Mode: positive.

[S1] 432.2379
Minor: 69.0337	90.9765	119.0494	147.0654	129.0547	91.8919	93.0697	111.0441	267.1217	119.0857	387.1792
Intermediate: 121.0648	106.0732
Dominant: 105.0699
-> Ion C24H34NO6+, likely [M+NH4]+ of C24H30O6; structure open. Confidence 0.97. RT = 4.4 min.
Peak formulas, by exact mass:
- 121.0648 C8H9O+
- 119.0494 C8H7O+
- 105.0699 C8H9+
- 69.0337 C4H5O+

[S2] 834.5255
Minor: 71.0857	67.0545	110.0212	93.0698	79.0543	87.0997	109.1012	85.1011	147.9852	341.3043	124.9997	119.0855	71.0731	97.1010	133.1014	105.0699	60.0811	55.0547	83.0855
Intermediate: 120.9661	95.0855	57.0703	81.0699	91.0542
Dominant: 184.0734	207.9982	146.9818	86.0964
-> Composition C44H78NNaO10P+; not identified further. Likely class: Glycerophospholipids. This ion alone may not settle the call. Confidence 0.95. RT = 6.4 min.
Peak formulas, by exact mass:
- 341.3043 C21H41O3+
- 207.9982 C3H8NNaO6P+
- 146.9818 C2H5NaO4P+
- 119.0855 C9H11+
- 110.0212 C3H5NNaO2+
- 109.1012 C8H13+
- 95.0855 C7H11+
- 93.0698 C7H9+
- 91.0542 C7H7+
- 86.0964 C5H12N+
- 85.1011 C6H13+
- 81.0699 C6H9+
- 79.0543 C6H7+
- 71.0857 C5H11+
- 67.0545 C5H7+
- 57.0703 C4H9+

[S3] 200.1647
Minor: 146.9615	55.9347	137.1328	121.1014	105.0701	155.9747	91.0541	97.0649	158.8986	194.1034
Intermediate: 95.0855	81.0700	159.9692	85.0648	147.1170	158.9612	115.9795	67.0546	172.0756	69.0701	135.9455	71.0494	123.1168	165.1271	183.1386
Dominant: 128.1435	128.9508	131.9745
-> Composition C11H22NO2+; not identified further. Confidence 0.96. RT = 3.5 min.
Peak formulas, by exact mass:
- 183.1386 C11H19O2+ (NH3 lost)
- 165.1271 C11H17O+ (H2O + NH3 lost)
- 147.1170 C11H15+ (2 H2O + NH3 lost)
- 137.1328 C10H17+ (CH5NO2 lost)
- 123.1168 C9H15+ (C2H7NO2 lost)
- 121.1014 C9H13+ (C2H9NO2 lost)
- 105.0701 C8H9+ (C3H13NO2 lost)
- 97.0649 C6H9O+
- 95.0855 C7H11+
- 91.0541 C7H7+
- 85.0648 C5H9O+
- 81.0700 C6H9+
- 71.0494 C4H7O+
- 69.0701 C5H9+
- 67.0546 C5H7+

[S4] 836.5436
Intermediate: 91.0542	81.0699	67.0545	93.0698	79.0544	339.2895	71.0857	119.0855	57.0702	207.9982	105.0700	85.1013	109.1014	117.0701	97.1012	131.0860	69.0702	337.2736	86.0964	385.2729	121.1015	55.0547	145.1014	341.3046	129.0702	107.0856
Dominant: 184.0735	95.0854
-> Ion C46H79NO10P+, likely [M+H]+ of C46H78NO10P; structure open. Confidence 0.91. RT = 5.4 min.
Peak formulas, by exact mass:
- 385.2729 C25H37O3+
- 341.3046 C21H41O3+
- 339.2895 C21H39O3+
- 337.2736 C21H37O3+
- 184.0735 C5H15NO4P+
- 145.1014 C11H13+
- 131.0860 C10H11+
- 129.0702 C10H9+
- 121.1015 C9H13+
- 119.0855 C9H11+
- 117.0701 C9H9+
- 109.1014 C8H13+
- 107.0856 C8H11+
- 105.0700 C8H9+
- 97.1012 C7H13+
- 95.0854 C7H11+
- 93.0698 C7H9+
- 91.0542 C7H7+
- 86.0964 C5H12N+
- 85.1013 C6H13+
- 81.0699 C6H9+
- 79.0544 C6H7+
- 71.0857 C5H11+
- 69.0702 C5H9+
- 67.0545 C5H7+
- 57.0702 C4H9+
- 55.0547 C4H7+

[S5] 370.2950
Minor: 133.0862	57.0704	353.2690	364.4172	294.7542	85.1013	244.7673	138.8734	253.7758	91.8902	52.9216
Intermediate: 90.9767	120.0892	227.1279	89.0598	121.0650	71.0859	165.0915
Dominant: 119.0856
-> Best ion formula, uncertain: C21H40NO4+. Confidence 0.67. RT = 5.9 min.
Peak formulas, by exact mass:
- 353.2690 C21H37O4+ (NH3 lost)
- 227.1279 C12H19O4+
- 165.0915 C10H13O2+
- 121.0650 C8H9O+
- 119.0856 C9H11+
- 85.1013 C6H13+
- 71.0859 C5H11+
- 57.0704 C4H9+

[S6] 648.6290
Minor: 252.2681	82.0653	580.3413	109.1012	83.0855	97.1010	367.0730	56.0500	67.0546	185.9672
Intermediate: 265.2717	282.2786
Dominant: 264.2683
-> Level 3: Cer 18:1;O2/24:1 | C42H81NO3 | [M+H]+. RT = 8.1 min.
Peak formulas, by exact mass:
- 282.2786 C18H36NO+
- 264.2683 C18H34N+
- 252.2681 C17H34N+
- 82.0653 C5H8N+

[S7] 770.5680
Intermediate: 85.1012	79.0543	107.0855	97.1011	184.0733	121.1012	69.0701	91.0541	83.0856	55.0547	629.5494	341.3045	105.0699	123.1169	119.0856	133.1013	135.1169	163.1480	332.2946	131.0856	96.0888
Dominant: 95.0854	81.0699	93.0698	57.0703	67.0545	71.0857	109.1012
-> Composition C43H81NO8P+; not identified further. Likely class: Glycerophospholipids. Confidence 0.99. RT = 6.7 min.
Peak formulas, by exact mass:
- 629.5494 C41H73O4+
- 341.3045 C21H41O3+
- 332.2946 C22H38NO+
- 184.0733 C5H15NO4P+
- 163.1480 C12H19+
- 135.1169 C10H15+
- 133.1013 C10H13+
- 131.0856 C10H11+
- 123.1169 C9H15+
- 121.1012 C9H13+
- 119.0856 C9H11+
- 109.1012 C8H13+
- 107.0855 C8H11+
- 105.0699 C8H9+
- 97.1011 C7H13+
- 95.0854 C7H11+
- 93.0698 C7H9+
- 91.0541 C7H7+
- 85.1012 C6H13+
- 83.0856 C6H11+
- 81.0699 C6H9+
- 79.0543 C6H7+
- 71.0857 C5H11+
- 69.0701 C5H9+
- 67.0545 C5H7+
- 57.0703 C4H9+
- 55.0547 C4H7+

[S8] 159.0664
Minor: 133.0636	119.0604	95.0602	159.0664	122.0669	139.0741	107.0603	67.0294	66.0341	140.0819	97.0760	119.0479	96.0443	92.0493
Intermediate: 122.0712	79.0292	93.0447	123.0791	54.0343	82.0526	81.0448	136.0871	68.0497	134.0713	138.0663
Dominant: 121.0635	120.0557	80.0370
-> Level 4: C8H7N4+. RT = 8.1 min.
Peak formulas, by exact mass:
- 159.0664 C8H7N4+ (precursor)
- 120.0557 C6H6N3+ (C2HN lost)
- 119.0604 C7H7N2+ (CN2 lost)
- 93.0447 C5H5N2+ (C3H2N2 lost)
- 81.0448 C4H5N2+ (C4H2N2 lost)
- 80.0370 C4H4N2+•
- 79.0292 C4H3N2+ (C4H4N2 lost)
- 67.0294 C3H3N2+ (C5H4N2 lost)
- 66.0341 C4H4N+ (C4H3N3 lost)
- 54.0343 C3H4N+

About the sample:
Organism or sample type: Mus sp.
MS platform: Q Exactive
Sample: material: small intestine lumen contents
Study: Mice GI lumen contents
Keywords: Metabolomics, Mice, Mice GI contents
MassIVE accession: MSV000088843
